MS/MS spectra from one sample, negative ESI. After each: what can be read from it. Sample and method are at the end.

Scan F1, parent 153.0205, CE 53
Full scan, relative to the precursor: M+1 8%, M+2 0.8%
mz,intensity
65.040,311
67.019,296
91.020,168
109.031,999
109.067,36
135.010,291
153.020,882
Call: Ion C7H5O4-, likely [M-H]- of C7H6O4; structure open. Confidence 0.91. Observed at 1.0 min.
Possible structures for C7H6O4 [M-H]- (probability): 3,5-dihydroxybenzoic acid, O=C(O)c1cc(O)cc(O)c1: 13%; 2,4-Dihydroxybenzoic acid, O=C(O)c1ccc(O)cc1O: 8%; 2,6-Dihydroxybenzoic acid, O=C(O)c1c(O)cccc1O: 7%; not listed: 72%
Peak formulas, by exact mass: 153.020 = C7H5O4- precursor; 109.031 = C6H5O2- loss of CO2; 67.019 = C4H3O- loss of C3H2O3; 65.040 = C5H5- loss of C2O4

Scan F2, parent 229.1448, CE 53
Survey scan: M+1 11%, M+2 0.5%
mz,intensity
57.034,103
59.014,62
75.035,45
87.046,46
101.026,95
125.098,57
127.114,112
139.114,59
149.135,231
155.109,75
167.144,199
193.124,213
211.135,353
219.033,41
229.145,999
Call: Composition C12H21O4-; not identified further. Confidence 0.92. Observed at 1.0 min.
Peak formulas, by exact mass: 229.145 = C12H21O4- precursor; 211.135 = C12H19O3- loss of H2O; 193.124 = C12H17O2- loss of 2 H2O; 167.144 = C11H19O- loss of CH2O3; 155.109 = C9H15O2- loss of C3H6O2; 149.135 = C11H17- loss of CH4O4; 139.114 = C9H15O- loss of C3H6O3; 127.114 = C8H15O-; 125.098 = C8H13O-; 101.026 = C4H5O3-; 87.046 = C4H7O2-; 59.014 = C2H3O2-; 57.034 = C3H5O-

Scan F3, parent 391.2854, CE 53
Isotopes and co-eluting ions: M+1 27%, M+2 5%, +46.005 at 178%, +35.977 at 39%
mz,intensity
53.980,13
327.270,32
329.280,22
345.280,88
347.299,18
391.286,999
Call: Composition C24H39O4-; not identified further. Class: Steroids and steroid derivatives. Confidence 1.00. Observed at 1.4 min.
Peak formulas, by exact mass: 391.286 = C24H39O4- precursor; 345.280 = C23H37O2- loss of CH2O2; 327.270 = C23H35O- loss of CH2O2 + H2O

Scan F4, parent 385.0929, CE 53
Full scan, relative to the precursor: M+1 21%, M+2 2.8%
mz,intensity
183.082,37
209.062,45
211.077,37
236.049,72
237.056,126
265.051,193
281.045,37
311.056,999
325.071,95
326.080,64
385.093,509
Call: Composition C20H17O8-; not identified further. Confidence 0.94. Observed at 1.5 min.
Peak formulas, by exact mass: 385.093 = C20H17O8- precursor; 311.056 = C17H11O6- loss of C3H6O2; 265.051 = C16H9O4-; 237.056 = C15H9O3-; 209.062 = C14H9O2-

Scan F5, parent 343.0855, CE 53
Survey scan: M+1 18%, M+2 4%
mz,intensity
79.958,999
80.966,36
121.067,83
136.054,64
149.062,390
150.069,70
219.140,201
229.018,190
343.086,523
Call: Ion C15H19O7S-, likely [M-H]- of C15H20O7S; structure open. Confidence 0.84. Observed at 1.7 min.
Possible structures for C15H20O7S [M-H]- (probability): gamma-CEHC sulfate, Cc1c(OS(=O)(=O)O)cc2c(c1C)OC(C)(CCC(=O)O)CC2: 50%; not listed: 50%
Peak formulas, by exact mass: 343.086 = C15H19O7S- precursor; 229.018 = C9H9O5S-; 219.140 = C14H19O2-; 149.062 = C9H9O2-

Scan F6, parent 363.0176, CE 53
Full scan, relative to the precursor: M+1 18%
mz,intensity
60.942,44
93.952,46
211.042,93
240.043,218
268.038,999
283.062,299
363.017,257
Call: Ion C16H11O8S-, likely [M-H]- of C16H12O8S; structure open. Confidence 0.98. Observed at 1.8 min.
Peak formulas, by exact mass: 363.017 = C16H11O8S- precursor; 283.062 = C16H11O5- loss of SO3; 268.038 = C15H8O5-•; 240.043 = C14H8O4-•; 211.042 = C13H7O3-

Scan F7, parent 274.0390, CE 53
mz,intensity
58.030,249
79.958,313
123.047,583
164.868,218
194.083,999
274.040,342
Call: Ion C10H12NO6S-, likely [M-H]- of C10H13NO6S; structure open. Class: Organic sulfuric acids and derivatives. Confidence 0.98. Observed at 2.1 min.
Possible structures for C10H13NO6S [M-H]- (probability): CC(=O)NCCc1ccc(OS(=O)(=O)O)c(O)c1 (in silico): 6%; CC(=O)NCCc1ccc(O)c(OS(=O)(=O)O)c1 (in silico): 5%; not listed: 89%
Peak formulas, by exact mass: 274.040 = C10H12NO6S- precursor; 194.083 = C10H12NO3- loss of SO3; 58.030 = C2H4NO-

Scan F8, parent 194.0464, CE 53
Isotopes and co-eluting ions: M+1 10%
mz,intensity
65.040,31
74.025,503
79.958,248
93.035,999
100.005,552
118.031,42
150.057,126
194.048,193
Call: Composition C9H8NO4-; not identified further. Confidence 1.00. Observed at 3.5 min.
Peak formulas, by exact mass: 194.048 = C9H8NO4- precursor; 150.057 = C8H8NO2- loss of CO2; 100.005 = C3H2NO3- loss of C6H6O; 93.035 = C6H5O-; 74.025 = C2H4NO2-

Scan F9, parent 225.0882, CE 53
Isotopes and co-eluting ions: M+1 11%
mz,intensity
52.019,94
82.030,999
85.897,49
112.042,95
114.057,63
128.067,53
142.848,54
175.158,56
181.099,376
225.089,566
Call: Ion C10H13N2O4-, likely [M-H]- of C10H14N2O4; structure open. Class: Carboxylic acids and derivatives. Confidence 0.94. Observed at 3.5 min.
Possible structures for C10H14N2O4 [M-H]- (probability): PyroGlu-Pro, O=C1CCC(C(=O)N2CCCC2C(=O)O)N1: 46%; O=C(O)C1CCC(=O)N1C(=O)C1CCCN1: 9%; CC1NC(C(=O)N2CCCC2C(=O)O)=CO1: 5%; Cc1ocnc1C(=O)NC(C(=O)O)C(C)C: 4%; Cc1coc(C(=O)NC(C(=O)O)C(C)C)n1: 4%; not listed: 32%
Peak formulas, by exact mass: 225.089 = C10H13N2O4- precursor; 181.099 = C9H13N2O2- loss of CO2; 114.057 = C5H8NO2-; 112.042 = C5H6NO2-; 82.030 = C4H4NO-; 52.019 = C3H2N-

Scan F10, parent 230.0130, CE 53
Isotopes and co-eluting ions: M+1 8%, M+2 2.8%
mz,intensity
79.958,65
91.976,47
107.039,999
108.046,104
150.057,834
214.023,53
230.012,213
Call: C8H9NO5S, seen as [M-H]-; assigned to Paracetamol sulfate, CC(=O)Nc1ccc(OS(=O)(=O)O)cc1. Confidence 0.93. Observed at 3.9 min.
Possible structures for C8H9NO5S [M-H]- (probability): Paracetamol sulfate, CC(=O)Nc1ccc(OS(=O)(=O)O)cc1: 93%; not listed: 7%
Peak formulas, by exact mass: 230.012 = C8H8NO5S- precursor; 150.057 = C8H8NO2- from *Oc1ccc(NC(C)=O)cc1; 108.046 = C6H6NO-; 107.039 = C6H5NO-•

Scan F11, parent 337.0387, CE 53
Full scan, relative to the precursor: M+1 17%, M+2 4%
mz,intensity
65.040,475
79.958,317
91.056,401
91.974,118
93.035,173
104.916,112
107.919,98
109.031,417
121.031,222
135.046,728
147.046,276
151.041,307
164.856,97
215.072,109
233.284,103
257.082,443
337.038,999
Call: Ion C15H13O7S-, likely [M-H]- of C15H14O7S; structure open. Confidence 0.92. Observed at 6.6 min.
Peak formulas, by exact mass: 337.038 = C15H13O7S- precursor; 257.082 = C15H13O4- loss of SO3; 215.072 = C13H11O3-; 151.041 = C8H7O3-; 147.046 = C9H7O2-; 135.046 = C8H7O2-; 109.031 = C6H5O2-; 93.035 = C6H5O-; 91.056 = C7H7-; 65.040 = C5H5-

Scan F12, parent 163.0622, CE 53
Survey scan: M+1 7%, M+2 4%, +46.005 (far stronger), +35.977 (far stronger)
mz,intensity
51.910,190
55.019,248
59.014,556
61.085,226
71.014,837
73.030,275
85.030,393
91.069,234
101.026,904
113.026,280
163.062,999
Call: Composition C6H11O5-; not identified further. Confidence 0.92. Observed at 6.6 min.
Peak formulas, by exact mass: 163.062 = C6H11O5- precursor; 101.026 = C4H5O3- loss of C2H6O2; 85.030 = C4H5O2- loss of C2H6O3; 73.030 = C3H5O2- loss of C3H6O3; 71.014 = C3H3O2- loss of C3H8O3; 59.014 = C2H3O2-; 55.019 = C3H3O-

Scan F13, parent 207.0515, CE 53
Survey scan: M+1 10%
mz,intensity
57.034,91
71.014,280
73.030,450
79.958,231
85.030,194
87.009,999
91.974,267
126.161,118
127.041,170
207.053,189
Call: Composition C7H11O7-; not identified further. Confidence 0.91. Observed at 7.7 min.
Peak formulas, by exact mass: 207.053 = C7H11O7- precursor; 127.041 = C6H7O3- loss of CH4O4; 87.009 = C3H3O3-; 85.030 = C4H5O2-; 73.030 = C3H5O2-; 71.014 = C3H3O2-; 57.034 = C3H5O-

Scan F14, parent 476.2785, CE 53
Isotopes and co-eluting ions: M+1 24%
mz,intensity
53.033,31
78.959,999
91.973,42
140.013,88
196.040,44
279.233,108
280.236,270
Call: Fragments are those of a lysophosphatidylethanolamine. Mass fits LPE 18:2, C23H44NO7P, as [M-H]-. Observed at 8.0 min.
Peak formulas, by exact mass: 279.233 = C18H31O2-; 196.040 = C5H11NO5P-; 78.959 = O3P-

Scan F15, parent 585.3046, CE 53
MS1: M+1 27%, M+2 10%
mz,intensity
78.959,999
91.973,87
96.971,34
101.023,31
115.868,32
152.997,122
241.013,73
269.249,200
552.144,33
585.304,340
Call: lysophosphatidylinositol; LPI 17:0; C26H51O12P; [M-H]-. Observed at 8.1 min.
Peak formulas, by exact mass: 585.304 = C26H50O12P- precursor; 269.249 = C17H33O2-; 241.013 = C6H10O8P-; 152.997 = C3H6O5P-; 78.959 = O3P-

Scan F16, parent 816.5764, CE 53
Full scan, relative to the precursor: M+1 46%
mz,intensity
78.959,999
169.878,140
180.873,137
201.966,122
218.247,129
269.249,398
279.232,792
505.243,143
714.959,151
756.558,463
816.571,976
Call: [M+HCOO]- of PC 17:0_18:2, C43H82NO8P (rule-based lipid annotation). Observed at 8.4 min.
Peak formulas, by exact mass: 816.571 = C44H83NO10P- precursor; 756.558 = C42H79NO8P- loss of C2H4O2; 269.249 = C17H33O2-; 78.959 = O3P-

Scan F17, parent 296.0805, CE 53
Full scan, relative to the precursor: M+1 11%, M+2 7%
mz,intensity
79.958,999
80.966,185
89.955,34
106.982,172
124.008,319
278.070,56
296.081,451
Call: Ion C10H18NO7S-, likely [M-H]- of C10H19NO7S; structure open. Confidence 0.98. Observed at 8.7 min.
Peak formulas, by exact mass: 296.081 = C10H18NO7S- precursor; 124.008 = C2H6NO3S-; 80.966 = HO3S-

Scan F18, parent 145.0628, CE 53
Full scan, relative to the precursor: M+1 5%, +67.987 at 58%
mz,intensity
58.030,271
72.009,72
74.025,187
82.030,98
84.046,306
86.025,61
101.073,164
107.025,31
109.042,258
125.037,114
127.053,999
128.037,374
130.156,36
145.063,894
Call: Ion C5H9N2O3-, likely [M-H]- of C5H10N2O3; structure open. Confidence 0.91. Observed at 11.9 min.
Possible structures for C5H10N2O3 [M-H]- (probability): Glutamine, NC(=O)CCC(N)C(=O)O: 16%; Ala-gly, CC(N)C(=O)NCC(=O)O: 5%; not listed: 79%
Peak formulas, by exact mass: 145.063 = C5H9N2O3- precursor; 128.037 = C5H6NO3- loss of NH3; 127.053 = C5H7N2O2- loss of H2O; 101.073 = C4H9N2O- loss of CO2; 86.025 = C3H4NO2- loss of C2H5NO; 84.046 = C4H6NO- loss of CH3NO2; 82.030 = C4H4NO- loss of CH5NO2; 74.025 = C2H4NO2- loss of C3H5NO; 72.009 = C2H2NO2- loss of C3H7NO; 58.030 = C2H4NO- loss of C3H5NO2

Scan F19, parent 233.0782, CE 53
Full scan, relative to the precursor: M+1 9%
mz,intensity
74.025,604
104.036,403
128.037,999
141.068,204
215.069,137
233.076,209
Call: Composition C8H13N2O6-; not identified further. Confidence 0.99. Observed at 13.0 min.
Peak formulas, by exact mass: 233.076 = C8H13N2O6- precursor; 215.069 = C8H11N2O5- loss of H2O; 141.068 = C6H9N2O2- loss of C2H4O4; 128.037 = C5H6NO3-; 104.036 = C3H6NO3-; 74.025 = C2H4NO2-

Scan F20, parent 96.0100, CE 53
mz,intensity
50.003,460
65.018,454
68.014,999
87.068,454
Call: Composition C4H2NO2-; not identified further. Confidence 0.92. Observed at 27.7 min.
Peak formulas, by exact mass: 68.014 = C3H2NO- loss of CO; 50.003 = C3N- loss of CH2O2

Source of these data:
Sample origin: Rattus norvegicus
Mass spectrometer: Thermo Q Exactive Orbitrap
Dose: 15 mg/kg/day
Time: 3 weeks treatment
Material: serum
Treatment: fluoxetine
Health: control (group housed)
Sample: group: Control
Title: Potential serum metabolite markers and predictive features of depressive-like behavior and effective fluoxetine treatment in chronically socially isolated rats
